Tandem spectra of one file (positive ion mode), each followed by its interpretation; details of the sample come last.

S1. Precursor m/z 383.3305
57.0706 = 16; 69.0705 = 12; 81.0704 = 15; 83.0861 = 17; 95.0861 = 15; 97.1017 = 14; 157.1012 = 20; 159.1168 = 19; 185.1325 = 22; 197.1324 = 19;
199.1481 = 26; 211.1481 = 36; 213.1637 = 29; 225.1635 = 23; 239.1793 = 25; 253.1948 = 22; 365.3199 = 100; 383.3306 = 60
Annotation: The ion is C27H43O+. Likely class: Steroids and steroid derivatives. tR 16.0 min.
Peak formulas, by exact mass: m/z 383.3306 precursor | m/z 365.3199 C27H41+ loss of H2O | m/z 253.1948 C19H25+ | m/z 239.1793 C18H23+ | m/z 225.1635 C17H21+ | m/z 213.1637 C16H21+ | m/z 211.1481 C16H19+ | m/z 199.1481 C15H19+ | m/z 197.1324 C15H17+ | m/z 185.1325 C14H17+ | m/z 159.1168 C12H15+ | m/z 157.1012 C12H13+ | m/z 97.1017 C7H13+ | m/z 95.0861 C7H11+ | m/z 83.0861 C6H11+ | m/z 81.0704 C6H9+ | m/z 69.0705 C5H9+ | m/z 57.0706 C4H9+

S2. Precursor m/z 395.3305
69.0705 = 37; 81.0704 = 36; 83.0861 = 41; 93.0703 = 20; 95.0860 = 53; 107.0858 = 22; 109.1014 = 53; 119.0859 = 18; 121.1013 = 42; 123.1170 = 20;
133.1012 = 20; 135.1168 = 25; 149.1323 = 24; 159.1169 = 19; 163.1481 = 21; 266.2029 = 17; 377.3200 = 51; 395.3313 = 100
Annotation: The ion is C28H43O+. tR 16.4 min.
Candidates, with the chance of each: 0.04 ergosta-5,7,22,24(28)-tetraen-3beta-ol, C=C(C=CC(C)C1CCC2C3=CC=C4CC(O)CCC4(C)C3CCC21C)C(C)C as [M+H]+ | 0.04 C=C(C)C(C)(O)C=CC(C)C1CCC2C(=CC=C3CC(O)CCC3C)CCCC21C as [M+H-H2O]+ | 0.04 C=C1CCC(O)CC1=CC=C1CCCC2(C)C1CCC2C(C)CC=C(C)C(C)(C)O as [M+H-H2O]+ | 0.88 other
Peak formulas, by exact mass: m/z 395.3313 precursor | m/z 377.3200 C28H41+ loss of H2O | m/z 266.2029 C20H26+• | m/z 163.1481 C12H19+ | m/z 159.1169 C12H15+ | m/z 149.1323 C11H17+ | m/z 135.1168 C10H15+ | m/z 133.1012 C10H13+ | m/z 123.1170 C9H15+ | m/z 121.1013 C9H13+ | m/z 119.0859 C9H11+ | m/z 109.1014 C8H13+ | m/z 107.0858 C8H11+ | m/z 95.0860 C7H11+ | m/z 93.0703 C7H9+ | m/z 83.0861 C6H11+ | m/z 81.0704 C6H9+ | m/z 69.0705 C5H9+

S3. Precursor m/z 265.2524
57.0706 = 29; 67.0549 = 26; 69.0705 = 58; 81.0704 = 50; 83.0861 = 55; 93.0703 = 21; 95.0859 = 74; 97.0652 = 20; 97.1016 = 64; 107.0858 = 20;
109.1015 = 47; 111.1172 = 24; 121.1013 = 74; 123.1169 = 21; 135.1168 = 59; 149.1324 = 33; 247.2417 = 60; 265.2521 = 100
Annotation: [M+H-H2O]+ of FA 18:1, C18H34O2; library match, given at the level the spectrum supports. Belongs to fatty acid. tR 16.4 min.
Peak formulas, by exact mass: m/z 265.2521 precursor | m/z 247.2417 C18H31+ loss of H2O | m/z 149.1324 C11H17+ | m/z 135.1168 C10H15+ | m/z 123.1169 C9H15+ | m/z 121.1013 C9H13+ | m/z 111.1172 C8H15+ | m/z 109.1015 C8H13+ | m/z 107.0858 C8H11+ | m/z 97.1016 C7H13+ | m/z 97.0652 C6H9O+ | m/z 95.0859 C7H11+ | m/z 93.0703 C7H9+ | m/z 83.0861 C6H11+ | m/z 81.0704 C6H9+ | m/z 69.0705 C5H9+ | m/z 67.0549 C5H7+ | m/z 57.0706 C4H9+

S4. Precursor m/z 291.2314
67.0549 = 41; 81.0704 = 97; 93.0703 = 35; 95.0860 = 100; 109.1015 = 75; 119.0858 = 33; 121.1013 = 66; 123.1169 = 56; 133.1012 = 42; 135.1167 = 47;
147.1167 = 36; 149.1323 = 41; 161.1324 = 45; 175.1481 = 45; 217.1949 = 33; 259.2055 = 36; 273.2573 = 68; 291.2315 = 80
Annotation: The ion is C19H31O2+. tR 16.7 min.
Peak formulas, by exact mass: m/z 291.2315 precursor | m/z 259.2055 C18H27O+ loss of CH4O | m/z 217.1949 C16H25+ loss of C3H6O2 | m/z 175.1481 C13H19+ | m/z 161.1324 C12H17+ | m/z 149.1323 C11H17+ | m/z 147.1167 C11H15+ | m/z 135.1167 C10H15+ | m/z 133.1012 C10H13+ | m/z 123.1169 C9H15+ | m/z 121.1013 C9H13+ | m/z 119.0858 C9H11+ | m/z 109.1015 C8H13+ | m/z 95.0860 C7H11+ | m/z 93.0703 C7H9+ | m/z 81.0704 C6H9+ | m/z 67.0549 C5H7+

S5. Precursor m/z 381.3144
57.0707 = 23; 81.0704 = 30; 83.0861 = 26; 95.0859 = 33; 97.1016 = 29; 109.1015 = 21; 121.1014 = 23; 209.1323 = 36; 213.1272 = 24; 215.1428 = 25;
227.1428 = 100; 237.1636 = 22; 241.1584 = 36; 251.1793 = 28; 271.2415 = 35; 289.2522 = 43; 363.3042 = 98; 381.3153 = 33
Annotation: The ion is C27H41O+. tR 16.3 min.
Peak formulas, by exact mass: m/z 381.3153 precursor | m/z 251.1793 C19H23+ | m/z 241.1584 C17H21O+ | m/z 237.1636 C18H21+ | m/z 227.1428 C16H19O+ | m/z 215.1428 C15H19O+ | m/z 213.1272 C15H17O+ | m/z 209.1323 C16H17+ | m/z 121.1014 C9H13+ | m/z 109.1015 C8H13+ | m/z 97.1016 C7H13+ | m/z 95.0859 C7H11+ | m/z 83.0861 C6H11+ | m/z 81.0704 C6H9+ | m/z 57.0707 C4H9+

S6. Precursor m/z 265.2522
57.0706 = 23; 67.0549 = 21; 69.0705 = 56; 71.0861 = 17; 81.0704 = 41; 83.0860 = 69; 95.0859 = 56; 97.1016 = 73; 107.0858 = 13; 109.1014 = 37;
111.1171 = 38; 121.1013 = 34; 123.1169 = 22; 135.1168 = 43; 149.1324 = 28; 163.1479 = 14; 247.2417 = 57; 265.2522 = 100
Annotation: The ion is C18H33O+. Likely class: Fatty Acyls. tR 15.8 min.
Peak formulas, by exact mass: m/z 265.2522 precursor | m/z 247.2417 C18H31+ loss of H2O | m/z 163.1479 C12H19+ | m/z 149.1324 C11H17+ | m/z 135.1168 C10H15+ | m/z 123.1169 C9H15+ | m/z 121.1013 C9H13+ | m/z 111.1171 C8H15+ | m/z 109.1014 C8H13+ | m/z 107.0858 C8H11+ | m/z 97.1016 C7H13+ | m/z 95.0859 C7H11+ | m/z 83.0860 C6H11+ | m/z 81.0704 C6H9+ | m/z 71.0861 C5H11+ | m/z 69.0705 C5H9+ | m/z 67.0549 C5H7+ | m/z 57.0706 C4H9+

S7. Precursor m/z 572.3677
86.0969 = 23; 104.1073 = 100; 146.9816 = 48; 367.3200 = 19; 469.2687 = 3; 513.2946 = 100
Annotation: Ion C28H56NNaO7P+, likely [M+Na]+ of C28H56NO7P; structure open. Likely class: Glycerophospholipids. tR 15.9 min.
Peak formulas, by exact mass: m/z 367.3200 C21H44NaO3+ | m/z 146.9816 C2H5NaO4P+ | m/z 104.1073 C5H14NO+ | m/z 86.0969 C5H12N+

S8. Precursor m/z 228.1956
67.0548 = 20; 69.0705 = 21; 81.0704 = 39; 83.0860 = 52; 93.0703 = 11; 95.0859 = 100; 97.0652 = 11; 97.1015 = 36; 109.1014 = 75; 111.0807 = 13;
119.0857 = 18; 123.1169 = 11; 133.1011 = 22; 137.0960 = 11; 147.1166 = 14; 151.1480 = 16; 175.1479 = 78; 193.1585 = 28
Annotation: The ion is C13H26NO2+. Likely class: Fatty Acyls. tR 16.9 min.
Peak formulas, by exact mass: m/z 193.1585 C13H21O+ loss of H2O + NH3 | m/z 175.1479 C13H19+ loss of 2 H2O + NH3 | m/z 151.1480 C11H19+ loss of C2H7NO2 | m/z 147.1166 C11H15+ loss of C2H11NO2 | m/z 133.1011 C10H13+ loss of C3H13NO2 | m/z 123.1169 C9H15+ | m/z 119.0857 C9H11+ | m/z 111.0807 C7H11O+ | m/z 109.1014 C8H13+ | m/z 97.1015 C7H13+ | m/z 97.0652 C6H9O+ | m/z 95.0859 C7H11+ | m/z 93.0703 C7H9+ | m/z 83.0860 C6H11+ | m/z 81.0704 C6H9+ | m/z 69.0705 C5H9+ | m/z 67.0548 C5H7+

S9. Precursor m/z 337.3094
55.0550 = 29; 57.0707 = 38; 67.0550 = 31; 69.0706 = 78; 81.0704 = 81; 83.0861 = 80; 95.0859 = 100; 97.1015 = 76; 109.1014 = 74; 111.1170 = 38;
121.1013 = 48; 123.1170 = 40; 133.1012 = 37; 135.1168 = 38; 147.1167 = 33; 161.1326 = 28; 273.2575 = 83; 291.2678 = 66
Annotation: Ion C22H41O2+, likely [M+H]+ of C22H40O2; structure open. tR 16.3 min.
Candidates for C22H40O2 [M+H]+, with the chance of each: 0.09 1-oxacyclotricos-14-en-2-one, O=C1CCCCCCCCCCCC=CCCCCCCCCO1 | 0.91 other
Peak formulas, by exact mass: m/z 273.2575 C20H33+ loss of C2H8O2 | m/z 161.1326 C12H17+ | m/z 147.1167 C11H15+ | m/z 135.1168 C10H15+ | m/z 133.1012 C10H13+ | m/z 123.1170 C9H15+ | m/z 121.1013 C9H13+ | m/z 111.1170 C8H15+ | m/z 109.1014 C8H13+ | m/z 97.1015 C7H13+ | m/z 95.0859 C7H11+ | m/z 83.0861 C6H11+ | m/z 81.0704 C6H9+ | m/z 69.0706 C5H9+ | m/z 67.0550 C5H7+ | m/z 57.0707 C4H9+ | m/z 55.0550 C4H7+

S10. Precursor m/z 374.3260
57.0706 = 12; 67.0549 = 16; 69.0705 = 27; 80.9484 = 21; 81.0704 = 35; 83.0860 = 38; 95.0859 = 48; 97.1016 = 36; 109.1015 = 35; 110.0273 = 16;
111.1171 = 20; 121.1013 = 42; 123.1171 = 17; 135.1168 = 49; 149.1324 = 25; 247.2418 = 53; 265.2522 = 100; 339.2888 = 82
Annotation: Ion C21H44NO4+, likely [M+NH4]+ of C21H40O4; structure open. Likely class: Glycerolipids. tR 16.2 min.
Peak formulas, by exact mass: m/z 265.2522 C18H33O+ | m/z 247.2418 C18H31+ | m/z 149.1324 C11H17+ | m/z 135.1168 C10H15+ | m/z 123.1171 C9H15+ | m/z 121.1013 C9H13+ | m/z 111.1171 C8H15+ | m/z 109.1015 C8H13+ | m/z 97.1016 C7H13+ | m/z 95.0859 C7H11+ | m/z 83.0860 C6H11+ | m/z 81.0704 C6H9+ | m/z 69.0705 C5H9+ | m/z 67.0549 C5H7+ | m/z 57.0706 C4H9+

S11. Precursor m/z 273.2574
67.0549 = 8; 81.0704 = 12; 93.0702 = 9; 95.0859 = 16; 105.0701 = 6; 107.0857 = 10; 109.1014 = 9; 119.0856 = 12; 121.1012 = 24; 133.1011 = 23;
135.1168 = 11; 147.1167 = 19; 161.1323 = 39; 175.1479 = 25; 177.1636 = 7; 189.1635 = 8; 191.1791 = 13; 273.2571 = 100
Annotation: The ion is C20H33+. tR 16.7 min.
Peak formulas, by exact mass: m/z 273.2571 precursor | m/z 191.1791 C14H23+ loss of C6H10 | m/z 189.1635 C14H21+ loss of C6H12 | m/z 177.1636 C13H21+ loss of C7H12 | m/z 175.1479 C13H19+ loss of C7H14 | m/z 161.1323 C12H17+ | m/z 147.1167 C11H15+ | m/z 135.1168 C10H15+ | m/z 133.1011 C10H13+ | m/z 121.1012 C9H13+ | m/z 119.0856 C9H11+ | m/z 109.1014 C8H13+ | m/z 107.0857 C8H11+ | m/z 105.0701 C8H9+ | m/z 95.0859 C7H11+ | m/z 93.0702 C7H9+ | m/z 81.0704 C6H9+ | m/z 67.0549 C5H7+

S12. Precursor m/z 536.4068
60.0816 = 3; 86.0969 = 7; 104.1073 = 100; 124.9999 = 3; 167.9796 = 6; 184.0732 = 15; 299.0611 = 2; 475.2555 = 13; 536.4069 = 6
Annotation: [M+H]+ of LPC O-20:1, C28H58NO6P. tR 17.0 min.
Peak formulas, by exact mass: m/z 536.4069 precursor | m/z 184.0732 C5H15NO4P+ | m/z 104.1073 C5H14NO+ | m/z 86.0969 C5H12N+

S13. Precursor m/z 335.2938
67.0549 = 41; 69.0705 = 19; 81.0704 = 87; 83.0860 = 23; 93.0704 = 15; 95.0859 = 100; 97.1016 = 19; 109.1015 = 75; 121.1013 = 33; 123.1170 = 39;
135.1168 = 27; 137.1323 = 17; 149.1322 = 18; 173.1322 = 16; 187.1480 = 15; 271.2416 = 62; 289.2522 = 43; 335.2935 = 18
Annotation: The ion is C22H39O2+. tR 16.1 min.
Peak formulas, by exact mass: m/z 335.2935 precursor | m/z 173.1322 C13H17+ | m/z 149.1322 C11H17+ | m/z 137.1323 C10H17+ | m/z 135.1168 C10H15+ | m/z 123.1170 C9H15+ | m/z 121.1013 C9H13+ | m/z 109.1015 C8H13+ | m/z 97.1016 C7H13+ | m/z 95.0859 C7H11+ | m/z 93.0704 C7H9+ | m/z 83.0860 C6H11+ | m/z 81.0704 C6H9+ | m/z 69.0705 C5H9+ | m/z 67.0549 C5H7+

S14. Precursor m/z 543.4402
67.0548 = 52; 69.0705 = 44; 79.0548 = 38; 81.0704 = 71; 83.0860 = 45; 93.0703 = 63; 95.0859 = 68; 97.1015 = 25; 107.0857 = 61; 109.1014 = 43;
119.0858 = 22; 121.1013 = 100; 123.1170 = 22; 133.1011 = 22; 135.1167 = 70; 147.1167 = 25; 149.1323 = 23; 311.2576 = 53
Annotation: Ion C35H59O4+, likely [M+H-H2O]+ of C35H60O5; structure open. Likely class: Glycerolipids. tR 16.5 min.
Peak formulas, by exact mass: m/z 149.1323 C11H17+ | m/z 147.1167 C11H15+ | m/z 135.1167 C10H15+ | m/z 133.1011 C10H13+ | m/z 123.1170 C9H15+ | m/z 121.1013 C9H13+ | m/z 119.0858 C9H11+ | m/z 109.1014 C8H13+ | m/z 107.0857 C8H11+ | m/z 97.1015 C7H13+ | m/z 95.0859 C7H11+ | m/z 93.0703 C7H9+ | m/z 83.0860 C6H11+ | m/z 81.0704 C6H9+ | m/z 79.0548 C6H7+ | m/z 69.0705 C5H9+ | m/z 67.0548 C5H7+

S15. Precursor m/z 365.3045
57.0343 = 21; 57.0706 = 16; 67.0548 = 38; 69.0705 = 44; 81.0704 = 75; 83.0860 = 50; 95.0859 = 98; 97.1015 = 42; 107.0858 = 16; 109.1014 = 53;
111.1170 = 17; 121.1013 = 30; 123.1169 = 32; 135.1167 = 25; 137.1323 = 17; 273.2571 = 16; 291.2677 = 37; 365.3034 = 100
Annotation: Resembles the [M+H-H2O]+ spectrum of MG 18:1 (m/z 339.2894); the precursor differs by +C2H2. That gives C23H41O3+. Probably C2H2 more (two carbons and a double bond); the site is not known. The scaffold is a hypothesis. tR 16.6 min.
Peak formulas, by exact mass: m/z 365.3034 precursor | m/z 137.1323 C10H17+ | m/z 135.1167 C10H15+ | m/z 123.1169 C9H15+ | m/z 121.1013 C9H13+ | m/z 111.1170 C8H15+ | m/z 109.1014 C8H13+ | m/z 107.0858 C8H11+ | m/z 97.1015 C7H13+ | m/z 95.0859 C7H11+ | m/z 83.0860 C6H11+ | m/z 81.0704 C6H9+ | m/z 69.0705 C5H9+ | m/z 67.0548 C5H7+ | m/z 57.0706 C4H9+ | m/z 57.0343 C3H5O+

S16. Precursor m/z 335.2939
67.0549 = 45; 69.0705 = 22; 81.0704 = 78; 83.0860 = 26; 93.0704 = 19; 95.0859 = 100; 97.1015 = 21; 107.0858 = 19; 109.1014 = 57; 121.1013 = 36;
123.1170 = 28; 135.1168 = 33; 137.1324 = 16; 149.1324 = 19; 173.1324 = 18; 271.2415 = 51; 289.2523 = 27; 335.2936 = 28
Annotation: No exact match. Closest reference: FA 20:2;O ([M+H-H2O]+ 307.2632), shifted by +28.0313 (+C2H4). That gives C22H39O2+. Most simply C2H4 more (chain two carbons longer, or two methyls), position undetermined. The scaffold is a hypothesis. tR 16.7 min.
Peak formulas, by exact mass: m/z 335.2936 precursor | m/z 289.2523 C20H33O+ loss of C2H6O | m/z 173.1324 C13H17+ | m/z 149.1324 C11H17+ | m/z 137.1324 C10H17+ | m/z 135.1168 C10H15+ | m/z 123.1170 C9H15+ | m/z 121.1013 C9H13+ | m/z 109.1014 C8H13+ | m/z 107.0858 C8H11+ | m/z 97.1015 C7H13+ | m/z 95.0859 C7H11+ | m/z 93.0704 C7H9+ | m/z 83.0860 C6H11+ | m/z 81.0704 C6H9+ | m/z 69.0705 C5H9+ | m/z 67.0549 C5H7+

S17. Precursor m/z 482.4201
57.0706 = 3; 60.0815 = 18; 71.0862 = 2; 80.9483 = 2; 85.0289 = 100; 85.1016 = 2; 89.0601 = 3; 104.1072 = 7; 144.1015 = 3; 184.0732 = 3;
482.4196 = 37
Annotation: acylcarnitine; CAR 22:1; C29H55NO4; [M+H]+. tR 16.7 min.
Peak formulas, by exact mass: m/z 482.4196 precursor | m/z 104.1072 C5H14NO+ | m/z 85.0289 C4H5O2+ | m/z 60.0815 C3H10N+

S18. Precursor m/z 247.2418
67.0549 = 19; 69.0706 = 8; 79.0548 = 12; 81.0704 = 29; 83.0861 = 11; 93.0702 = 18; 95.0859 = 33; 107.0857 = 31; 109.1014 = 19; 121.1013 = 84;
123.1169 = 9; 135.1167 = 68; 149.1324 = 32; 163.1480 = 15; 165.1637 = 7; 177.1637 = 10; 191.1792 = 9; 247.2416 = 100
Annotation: The ion is C18H31+. tR 16.2 min.
Peak formulas, by exact mass: m/z 247.2416 precursor | m/z 191.1792 C14H23+ loss of C4H8 | m/z 177.1637 C13H21+ loss of C5H10 | m/z 165.1637 C12H21+ loss of C6H10 | m/z 163.1480 C12H19+ loss of C6H12 | m/z 149.1324 C11H17+ loss of C7H14 | m/z 135.1167 C10H15+ | m/z 123.1169 C9H15+ | m/z 121.1013 C9H13+ | m/z 109.1014 C8H13+ | m/z 107.0857 C8H11+ | m/z 95.0859 C7H11+ | m/z 93.0702 C7H9+ | m/z 83.0861 C6H11+ | m/z 81.0704 C6H9+ | m/z 79.0548 C6H7+ | m/z 69.0706 C5H9+ | m/z 67.0549 C5H7+

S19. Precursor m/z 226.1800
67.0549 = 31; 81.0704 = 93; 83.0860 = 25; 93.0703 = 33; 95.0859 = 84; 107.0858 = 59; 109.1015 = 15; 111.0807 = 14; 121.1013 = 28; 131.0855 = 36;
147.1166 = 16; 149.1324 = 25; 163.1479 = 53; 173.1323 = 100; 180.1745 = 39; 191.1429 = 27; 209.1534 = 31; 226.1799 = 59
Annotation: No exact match. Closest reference: Brassylic acid, O=C(O)CCCCCCCCCCCC(=O)O ([M+H-H2O]+ 227.1642), shifted by -0.9840 (+HN -O). That gives C13H24NO2+. Probably O replaced by NH (such as acid to amide); the site is not known. The scaffold is a hypothesis. tR 16.9 min.
Peak formulas, by exact mass: m/z 226.1799 precursor | m/z 209.1534 C13H21O2+ loss of NH3 | m/z 191.1429 C13H19O+ loss of H2O + NH3 | m/z 180.1745 C12H22N+ loss of CH2O2 | m/z 173.1323 C13H17+ loss of 2 H2O + NH3 | m/z 163.1479 C12H19+ loss of CH5NO2 | m/z 149.1324 C11H17+ loss of C2H7NO2 | m/z 147.1166 C11H15+ loss of C2H9NO2 | m/z 131.0855 C10H11+ loss of C3H13NO2 | m/z 121.1013 C9H13+ | m/z 111.0807 C7H11O+ | m/z 109.1015 C8H13+ | m/z 107.0858 C8H11+ | m/z 95.0859 C7H11+ | m/z 93.0703 C7H9+ | m/z 83.0860 C6H11+ | m/z 81.0704 C6H9+

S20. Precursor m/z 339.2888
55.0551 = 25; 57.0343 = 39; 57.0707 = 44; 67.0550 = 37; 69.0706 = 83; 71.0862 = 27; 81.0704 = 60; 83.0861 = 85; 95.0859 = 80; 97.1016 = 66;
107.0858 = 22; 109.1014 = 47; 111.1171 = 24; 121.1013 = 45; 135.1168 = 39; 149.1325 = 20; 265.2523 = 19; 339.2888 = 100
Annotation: The ion is C21H39O3+. Likely class: Glycerolipids. May be an in-source fragment. tR 16.0 min.
Peak formulas, by exact mass: m/z 339.2888 precursor | m/z 265.2523 C18H33O+ loss of C3H6O2 | m/z 149.1325 C11H17+ | m/z 135.1168 C10H15+ | m/z 121.1013 C9H13+ | m/z 111.1171 C8H15+ | m/z 109.1014 C8H13+ | m/z 107.0858 C8H11+ | m/z 97.1016 C7H13+ | m/z 95.0859 C7H11+ | m/z 83.0861 C6H11+ | m/z 81.0704 C6H9+ | m/z 71.0862 C5H11+ | m/z 69.0706 C5H9+ | m/z 67.0550 C5H7+ | m/z 57.0707 C4H9+ | m/z 57.0343 C3H5O+ | m/z 55.0551 C4H7+

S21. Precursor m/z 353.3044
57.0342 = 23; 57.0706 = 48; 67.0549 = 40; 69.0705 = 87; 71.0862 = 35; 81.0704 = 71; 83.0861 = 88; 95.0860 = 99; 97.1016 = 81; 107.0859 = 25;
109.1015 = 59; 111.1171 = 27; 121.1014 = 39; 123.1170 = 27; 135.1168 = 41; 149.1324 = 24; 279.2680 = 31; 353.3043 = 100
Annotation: The ion is C22H41O3+. Likely class: Glycerolipids. tR 17.0 min.
Peak formulas, by exact mass: m/z 353.3043 precursor | m/z 279.2680 C19H35O+ loss of C3H6O2 | m/z 149.1324 C11H17+ | m/z 135.1168 C10H15+ | m/z 123.1170 C9H15+ | m/z 121.1014 C9H13+ | m/z 111.1171 C8H15+ | m/z 109.1015 C8H13+ | m/z 107.0859 C8H11+ | m/z 97.1016 C7H13+ | m/z 95.0860 C7H11+ | m/z 83.0861 C6H11+ | m/z 81.0704 C6H9+ | m/z 71.0862 C5H11+ | m/z 69.0705 C5H9+ | m/z 67.0549 C5H7+ | m/z 57.0706 C4H9+ | m/z 57.0342 C3H5O+

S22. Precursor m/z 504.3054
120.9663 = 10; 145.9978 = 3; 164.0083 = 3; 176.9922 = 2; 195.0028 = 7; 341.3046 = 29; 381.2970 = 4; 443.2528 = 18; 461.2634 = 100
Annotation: [M+Na]+ of LPE 18:0, C23H48NO7P; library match, given at the level the spectrum supports. The spectrum gives chain length, not branching or attachment site. (lysophosphatidylethanolamine). tR 15.9 min.
Peak formulas, by exact mass: m/z 461.2634 C21H43NaO7P+ loss of C2H5N | m/z 195.0028 C3H9NaO6P+ | m/z 176.9922 C3H7NaO5P+ | m/z 164.0083 C2H8NNaO4P+ | m/z 145.9978 C2H6NNaO3P+

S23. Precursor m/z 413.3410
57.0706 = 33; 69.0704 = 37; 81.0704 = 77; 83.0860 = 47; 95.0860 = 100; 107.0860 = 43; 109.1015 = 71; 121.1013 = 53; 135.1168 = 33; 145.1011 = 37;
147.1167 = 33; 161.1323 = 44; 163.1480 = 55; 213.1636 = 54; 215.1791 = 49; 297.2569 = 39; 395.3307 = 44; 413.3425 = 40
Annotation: Best ion formula, uncertain: C28H45O2+. tR 16.2 min.
Peak formulas, by exact mass: m/z 413.3425 precursor | m/z 395.3307 C28H43O+ loss of H2O | m/z 215.1791 C16H23+ | m/z 213.1636 C16H21+ | m/z 163.1480 C12H19+ | m/z 161.1323 C12H17+ | m/z 147.1167 C11H15+ | m/z 145.1011 C11H13+ | m/z 135.1168 C10H15+ | m/z 121.1013 C9H13+ | m/z 109.1015 C8H13+ | m/z 107.0860 C8H11+ | m/z 95.0860 C7H11+ | m/z 83.0860 C6H11+ | m/z 81.0704 C6H9+ | m/z 69.0704 C5H9+ | m/z 57.0706 C4H9+

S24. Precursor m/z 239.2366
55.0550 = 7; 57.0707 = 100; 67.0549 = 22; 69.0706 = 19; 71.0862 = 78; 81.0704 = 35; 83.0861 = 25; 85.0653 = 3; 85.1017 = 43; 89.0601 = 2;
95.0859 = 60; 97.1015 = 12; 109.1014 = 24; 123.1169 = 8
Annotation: The ion is C16H31O+. Likely class: Fatty Acyls. tR 16.0 min.
Peak formulas, by exact mass: m/z 123.1169 C9H15+ | m/z 109.1014 C8H13+ | m/z 97.1015 C7H13+ | m/z 95.0859 C7H11+ | m/z 85.1017 C6H13+ | m/z 83.0861 C6H11+ | m/z 81.0704 C6H9+ | m/z 71.0862 C5H11+ | m/z 69.0706 C5H9+ | m/z 67.0549 C5H7+ | m/z 57.0707 C4H9+ | m/z 55.0550 C4H7+

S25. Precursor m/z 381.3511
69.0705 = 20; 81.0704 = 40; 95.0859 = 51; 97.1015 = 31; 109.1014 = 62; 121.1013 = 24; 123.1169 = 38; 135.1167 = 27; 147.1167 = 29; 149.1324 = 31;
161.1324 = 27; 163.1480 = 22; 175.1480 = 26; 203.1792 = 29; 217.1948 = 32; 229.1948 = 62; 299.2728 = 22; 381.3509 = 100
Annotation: The ion is C28H45+. Likely class: Steroids and steroid derivatives. tR 16.8 min.
Peak formulas, by exact mass: m/z 381.3509 precursor | m/z 229.1948 C17H25+ | m/z 217.1948 C16H25+ | m/z 203.1792 C15H23+ | m/z 175.1480 C13H19+ | m/z 163.1480 C12H19+ | m/z 161.1324 C12H17+ | m/z 149.1324 C11H17+ | m/z 147.1167 C11H15+ | m/z 135.1167 C10H15+ | m/z 123.1169 C9H15+ | m/z 121.1013 C9H13+ | m/z 109.1014 C8H13+ | m/z 97.1015 C7H13+ | m/z 95.0859 C7H11+ | m/z 81.0704 C6H9+ | m/z 69.0705 C5H9+

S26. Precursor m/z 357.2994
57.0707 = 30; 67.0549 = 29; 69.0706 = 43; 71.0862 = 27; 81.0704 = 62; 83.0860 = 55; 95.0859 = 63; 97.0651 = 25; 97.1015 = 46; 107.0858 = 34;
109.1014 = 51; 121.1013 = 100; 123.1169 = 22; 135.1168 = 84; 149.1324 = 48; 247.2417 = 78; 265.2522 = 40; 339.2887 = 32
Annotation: [M+H]+ of MG 18:1, C21H40O4. tR 16.5 min.
Peak formulas, by exact mass: m/z 247.2417 C18H31+ | m/z 149.1324 C11H17+ | m/z 135.1168 C10H15+ | m/z 123.1169 C9H15+ | m/z 121.1013 C9H13+ | m/z 109.1014 C8H13+ | m/z 107.0858 C8H11+ | m/z 97.1015 C7H13+ | m/z 97.0651 C6H9O+ | m/z 95.0859 C7H11+ | m/z 83.0860 C6H11+ | m/z 81.0704 C6H9+ | m/z 71.0862 C5H11+ | m/z 69.0706 C5H9+ | m/z 67.0549 C5H7+ | m/z 57.0707 C4H9+

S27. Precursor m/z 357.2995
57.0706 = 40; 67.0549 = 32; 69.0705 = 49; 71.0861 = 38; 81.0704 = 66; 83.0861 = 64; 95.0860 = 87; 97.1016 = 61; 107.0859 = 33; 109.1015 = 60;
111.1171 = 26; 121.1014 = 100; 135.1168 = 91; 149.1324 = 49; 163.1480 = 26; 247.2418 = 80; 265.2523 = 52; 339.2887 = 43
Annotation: [M+H]+ of MG 18:1, C21H40O4. tR 16.0 min.
Peak formulas, by exact mass: m/z 265.2523 C18H33O+ loss of C3H8O3 | m/z 247.2418 C18H31+ | m/z 163.1480 C12H19+ | m/z 149.1324 C11H17+ | m/z 135.1168 C10H15+ | m/z 121.1014 C9H13+ | m/z 111.1171 C8H15+ | m/z 109.1015 C8H13+ | m/z 107.0859 C8H11+ | m/z 97.1016 C7H13+ | m/z 95.0860 C7H11+ | m/z 83.0861 C6H11+ | m/z 81.0704 C6H9+ | m/z 71.0861 C5H11+ | m/z 69.0705 C5H9+ | m/z 67.0549 C5H7+ | m/z 57.0706 C4H9+

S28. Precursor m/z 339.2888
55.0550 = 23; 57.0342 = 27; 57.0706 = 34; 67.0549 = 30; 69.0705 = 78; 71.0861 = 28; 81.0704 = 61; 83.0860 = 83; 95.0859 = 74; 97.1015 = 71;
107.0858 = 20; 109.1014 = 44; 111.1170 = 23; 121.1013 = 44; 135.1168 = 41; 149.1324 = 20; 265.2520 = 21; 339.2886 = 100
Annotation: The ion is C21H39O3+. Likely class: Glycerolipids. May be an in-source fragment. tR 16.5 min.
Peak formulas, by exact mass: m/z 339.2886 precursor | m/z 149.1324 C11H17+ | m/z 135.1168 C10H15+ | m/z 121.1013 C9H13+ | m/z 111.1170 C8H15+ | m/z 109.1014 C8H13+ | m/z 107.0858 C8H11+ | m/z 97.1015 C7H13+ | m/z 95.0859 C7H11+ | m/z 83.0860 C6H11+ | m/z 81.0704 C6H9+ | m/z 71.0861 C5H11+ | m/z 69.0705 C5H9+ | m/z 67.0549 C5H7+ | m/z 57.0706 C4H9+ | m/z 57.0342 C3H5O+ | m/z 55.0550 C4H7+

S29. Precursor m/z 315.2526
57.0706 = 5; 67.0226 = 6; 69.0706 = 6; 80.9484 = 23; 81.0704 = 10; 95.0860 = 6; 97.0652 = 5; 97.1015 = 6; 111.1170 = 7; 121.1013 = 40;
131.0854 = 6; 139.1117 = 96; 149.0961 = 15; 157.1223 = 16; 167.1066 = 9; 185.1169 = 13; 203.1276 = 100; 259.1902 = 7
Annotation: Ion C18H35O4+, likely [M+H]+ of C18H34O4; structure open. Likely class: Fatty Acyls. tR 16.2 min.
Candidates for C18H34O4 [M+H]+, with the chance of each: 0.27 Dibutyl sebacate, CCCCOC(=O)CCCCCCCCC(=O)OCCCC | 0.06 bis(2-methylpropyl) decanedioate, CC(C)COC(=O)CCCCCCCCC(=O)OCC(C)C | 0.03 1-O-butyl 10-O-(2-methylpropyl) decanedioate, CCCCOC(=O)CCCCCCCCC(=O)OCC(C)C | 0.64 other
Peak formulas, by exact mass: m/z 259.1902 C14H27O4+ loss of C4H8 | m/z 203.1276 C10H19O4+ | m/z 185.1169 C10H17O3+ | m/z 167.1066 C10H15O2+ | m/z 157.1223 C9H17O2+ | m/z 149.0961 C10H13O+ | m/z 139.1117 C9H15O+ | m/z 131.0854 C10H11+ | m/z 121.1013 C9H13+ | m/z 111.1170 C8H15+ | m/z 97.1015 C7H13+ | m/z 97.0652 C6H9O+ | m/z 95.0860 C7H11+ | m/z 81.0704 C6H9+ | m/z 69.0706 C5H9+ | m/z 57.0706 C4H9+

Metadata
Species named by the depositors: Bathymodiolus antarcticus|1684310
Acquired on: Q Exactive
Study design: Spatial metabolomics of deep-sea mussel gill tissue hosting intracellular symbiotic bacteria. The UPLC-MS/MS assay profiles gill filament extracts from several Bathymodiolus and related mussel species, alongside blanks.
Preparation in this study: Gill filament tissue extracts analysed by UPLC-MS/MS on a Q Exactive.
Sample: material: gill filament
Data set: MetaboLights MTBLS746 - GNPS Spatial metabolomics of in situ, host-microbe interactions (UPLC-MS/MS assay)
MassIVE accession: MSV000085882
